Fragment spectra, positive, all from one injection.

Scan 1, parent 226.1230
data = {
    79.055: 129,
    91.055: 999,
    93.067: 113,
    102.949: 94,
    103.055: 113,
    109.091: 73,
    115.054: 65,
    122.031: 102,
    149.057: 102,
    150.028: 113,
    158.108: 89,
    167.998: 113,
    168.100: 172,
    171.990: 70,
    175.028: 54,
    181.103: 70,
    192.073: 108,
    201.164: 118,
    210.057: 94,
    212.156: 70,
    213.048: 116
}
Composition C15H16NO+; not identified further. Elutes at 297 s.
Peak formulas, by exact mass: m/z 115.054 C9H7+; m/z 103.055 C8H7+; m/z 91.055 C7H7+; m/z 79.055 C6H7+

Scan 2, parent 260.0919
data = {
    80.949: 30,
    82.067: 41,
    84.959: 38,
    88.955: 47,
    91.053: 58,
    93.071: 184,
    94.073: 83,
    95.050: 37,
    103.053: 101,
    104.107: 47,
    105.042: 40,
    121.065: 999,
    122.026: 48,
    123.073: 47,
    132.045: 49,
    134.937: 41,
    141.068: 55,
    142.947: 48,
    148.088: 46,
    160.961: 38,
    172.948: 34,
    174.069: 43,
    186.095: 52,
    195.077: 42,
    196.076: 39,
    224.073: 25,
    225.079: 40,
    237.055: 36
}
Composition C14H14NO4+; not identified further. Elutes at 213 s.
Peak formulas, by exact mass: m/z 132.045 C8H6NO+; m/z 121.065 C8H9O+; m/z 93.071 C7H9+

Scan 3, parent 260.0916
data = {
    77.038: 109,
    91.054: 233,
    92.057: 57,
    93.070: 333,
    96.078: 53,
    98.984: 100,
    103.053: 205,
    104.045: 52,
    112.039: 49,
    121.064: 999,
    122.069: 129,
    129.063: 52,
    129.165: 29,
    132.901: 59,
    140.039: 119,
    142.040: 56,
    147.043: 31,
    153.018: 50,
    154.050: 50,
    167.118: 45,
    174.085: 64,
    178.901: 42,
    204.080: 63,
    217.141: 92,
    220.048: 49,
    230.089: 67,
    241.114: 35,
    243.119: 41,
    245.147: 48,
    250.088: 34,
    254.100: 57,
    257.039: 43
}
Composition C14H14NO4+; not identified further. Elutes at 108 s.
Peak formulas, by exact mass: m/z 154.050 C7H8NO3+; m/z 153.018 C7H5O4+; m/z 121.064 C8H9O+; m/z 112.039 C5H6NO2+; m/z 93.070 C7H9+; m/z 91.054 C7H7+; m/z 77.038 C6H5+

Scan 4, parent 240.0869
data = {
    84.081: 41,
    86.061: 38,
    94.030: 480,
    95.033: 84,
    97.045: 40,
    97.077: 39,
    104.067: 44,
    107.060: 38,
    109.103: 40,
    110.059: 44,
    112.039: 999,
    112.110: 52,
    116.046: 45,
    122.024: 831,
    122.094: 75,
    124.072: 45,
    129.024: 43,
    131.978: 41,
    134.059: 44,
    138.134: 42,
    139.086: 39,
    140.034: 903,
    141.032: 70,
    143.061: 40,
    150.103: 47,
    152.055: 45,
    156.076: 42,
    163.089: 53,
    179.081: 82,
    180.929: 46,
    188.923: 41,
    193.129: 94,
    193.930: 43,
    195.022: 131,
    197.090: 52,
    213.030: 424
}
C11H14NO5+; most likely C11H13NO5 as [M+H]+. No structure assigned. Elutes at 60 s.
Peak formulas, by exact mass: m/z 152.055 C4H10NO5+ (loss of C7H4); m/z 140.034 C6H6NO3+; m/z 122.024 C6H4NO2+; m/z 112.039 C5H6NO2+; m/z 94.030 C5H4NO+; m/z 84.081 C5H10N+

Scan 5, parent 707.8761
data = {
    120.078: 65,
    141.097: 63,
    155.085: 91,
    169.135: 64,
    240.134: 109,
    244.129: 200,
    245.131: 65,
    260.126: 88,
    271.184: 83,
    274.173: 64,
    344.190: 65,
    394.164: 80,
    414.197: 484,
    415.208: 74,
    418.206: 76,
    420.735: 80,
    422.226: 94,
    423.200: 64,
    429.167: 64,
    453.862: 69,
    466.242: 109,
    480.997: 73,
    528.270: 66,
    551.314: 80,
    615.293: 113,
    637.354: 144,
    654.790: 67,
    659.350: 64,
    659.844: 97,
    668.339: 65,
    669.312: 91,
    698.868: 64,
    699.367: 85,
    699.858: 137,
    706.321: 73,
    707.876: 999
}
Unassigned. Elutes at 163 s.

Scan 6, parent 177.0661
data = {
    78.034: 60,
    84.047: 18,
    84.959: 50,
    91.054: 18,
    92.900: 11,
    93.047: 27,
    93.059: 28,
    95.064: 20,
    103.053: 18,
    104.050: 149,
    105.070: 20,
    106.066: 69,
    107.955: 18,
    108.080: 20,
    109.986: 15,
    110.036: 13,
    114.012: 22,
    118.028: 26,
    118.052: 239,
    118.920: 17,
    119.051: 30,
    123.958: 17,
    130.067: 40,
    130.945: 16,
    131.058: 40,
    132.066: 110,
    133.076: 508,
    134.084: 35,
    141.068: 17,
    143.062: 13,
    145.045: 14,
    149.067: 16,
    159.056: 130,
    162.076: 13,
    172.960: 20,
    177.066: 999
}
C9H9N2O2+; most likely C9H8N2O2 as [M+H]+. No structure assigned. Elutes at 71 s.
Possible structures for C9H8N2O2 [M+H]+ (probability): 1-methylpyrrolo[2,3-c]pyridine-4-carboxylic acid, Cn1ccc2c(C(=O)O)cncc21, p=12%; 6-methyl-1H-benzimidazole-5-carboxylic acid, Cc1cc2[nH]cnc2cc1C(=O)O, p=9%; 2-methyl-1H-pyrrolo[3,2-c]pyridine-3-carboxylic acid, Cc1[nH]c2ccncc2c1C(=O)O, p=3%; none of these, p=76%
Peak formulas, by exact mass: m/z 177.066 precursor; m/z 159.056 C9H7N2O+ (loss of H2O); m/z 133.076 C8H9N2+ (loss of CO2); m/z 118.052 C7H6N2+•; m/z 106.066 C7H8N+ (loss of C2HNO2); m/z 104.050 C7H6N+ (loss of C2H3NO2); m/z 78.034 C5H4N+ (loss of C4H5NO2)

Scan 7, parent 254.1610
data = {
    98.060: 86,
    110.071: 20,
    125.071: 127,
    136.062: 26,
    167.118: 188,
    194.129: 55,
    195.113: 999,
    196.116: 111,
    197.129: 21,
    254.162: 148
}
Composition C11H20N5O2+; not identified further. Likely class: Carboxylic acids and derivatives. Elutes at 55 s.
Peak formulas, by exact mass: m/z 195.113 C10H15N2O2+ (loss of CH5N3); m/z 194.129 C10H16N3O+ (loss of CH4N2O); m/z 167.118 C9H15N2O+ (loss of C2H5N3O); m/z 125.071 C6H9N2O+; m/z 98.060 C5H8NO+

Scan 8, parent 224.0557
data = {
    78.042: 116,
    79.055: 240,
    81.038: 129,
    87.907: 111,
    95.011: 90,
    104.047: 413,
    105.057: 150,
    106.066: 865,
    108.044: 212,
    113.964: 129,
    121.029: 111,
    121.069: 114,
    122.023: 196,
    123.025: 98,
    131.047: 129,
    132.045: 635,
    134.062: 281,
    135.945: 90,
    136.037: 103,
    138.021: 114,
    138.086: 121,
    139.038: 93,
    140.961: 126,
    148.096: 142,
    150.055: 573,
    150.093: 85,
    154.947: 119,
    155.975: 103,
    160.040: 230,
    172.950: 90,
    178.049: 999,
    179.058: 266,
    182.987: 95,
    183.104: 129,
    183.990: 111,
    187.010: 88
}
Composition C10H10NO5+; not identified further. Elutes at 177 s.
Possible structures for C10H9NO5 [M+H]+ (probability): 7,8-dihydro-7,8-dihydroxykynurenic acid, O=C(O)c1cc(O)c2c(n1)C(O)C(O)C=C2, p=15%; Echinosporin, NC(=O)C1=CC2C3C=CC2(O)C(=O)OC3O1, p=5%; 3-(1-carboxyvinyloxy)anthranilic acid, C=C(Oc1cccc(C(=O)O)c1N)C(=O)O, p=4%; none of these, p=76%
Peak formulas, by exact mass: m/z 179.058 C9H9NO3+•; m/z 178.049 C9H8NO3+ (loss of CH2O2); m/z 160.040 C9H6NO2+ (loss of CH2O2 + H2O); m/z 150.055 C8H8NO2+ (loss of C2H2O3); m/z 139.038 C7H7O3+ (loss of C3H3NO2); m/z 132.045 C8H6NO+ (loss of C2H4O4); m/z 122.023 C6H4NO2+; m/z 121.029 C7H5O2+; m/z 108.044 C6H6NO+; m/z 106.066 C7H8N+; m/z 105.057 C7H7N+•; m/z 79.055 C6H7+

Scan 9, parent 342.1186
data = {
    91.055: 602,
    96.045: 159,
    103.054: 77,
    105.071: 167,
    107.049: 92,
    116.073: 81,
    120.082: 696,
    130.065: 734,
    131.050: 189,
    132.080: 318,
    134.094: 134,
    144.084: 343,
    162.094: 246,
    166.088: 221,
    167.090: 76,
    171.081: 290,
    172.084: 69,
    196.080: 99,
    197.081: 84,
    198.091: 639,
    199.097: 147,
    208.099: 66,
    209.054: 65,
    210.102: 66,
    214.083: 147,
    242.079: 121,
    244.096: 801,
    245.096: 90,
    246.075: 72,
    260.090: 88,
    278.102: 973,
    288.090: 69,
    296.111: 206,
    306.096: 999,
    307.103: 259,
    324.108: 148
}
C15H20NO8+; most likely C15H19NO8 as [M+H]+. No structure assigned. Elutes at 65 s.
Possible structures for C15H19NO8 [M+H]+ (probability): O=C(O)C(Cc1ccccc1)NCC(=O)C(O)C(O)C(O)C(=O)O, p=13%; O=C(O)C(Cc1ccccc1)NC(=O)C1OC(O)C(O)C(O)C1O (in silico), p=11%; none of these, p=76%
Peak formulas, by exact mass: m/z 324.108 C15H18NO7+ (loss of H2O); m/z 306.096 C15H16NO6+ (loss of 2 H2O); m/z 278.102 C14H16NO5+ (loss of CH2O2 + H2O); m/z 246.075 C13H12NO4+ (loss of C2H8O4); m/z 244.096 C14H14NO3+ (loss of CH6O5); m/z 242.079 C11H14O6+•; m/z 214.083 C10H14O5+•; m/z 198.091 C13H12NO+; m/z 197.081 C10H13O4+; m/z 171.081 C12H11O+; m/z 132.080 C9H10N+; m/z 131.050 C9H7O+; m/z 130.065 C9H8N+; m/z 120.082 C8H10N+; m/z 107.049 C7H7O+; m/z 105.071 C8H9+; m/z 103.054 C8H7+; m/z 96.045 C5H6NO+; m/z 91.055 C7H7+

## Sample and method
Organism or sample type: Prevotella oris
Acquired on: maXis
This injection: medium: fecal culture medium with bile salts; method: polar C18 reverse phase, positive ESI, maXis Q-ToF; time: 72 h anaerobic incubation; extract: methanol; strain: Prevotella oris F0302; material: bacterial culture
Dataset: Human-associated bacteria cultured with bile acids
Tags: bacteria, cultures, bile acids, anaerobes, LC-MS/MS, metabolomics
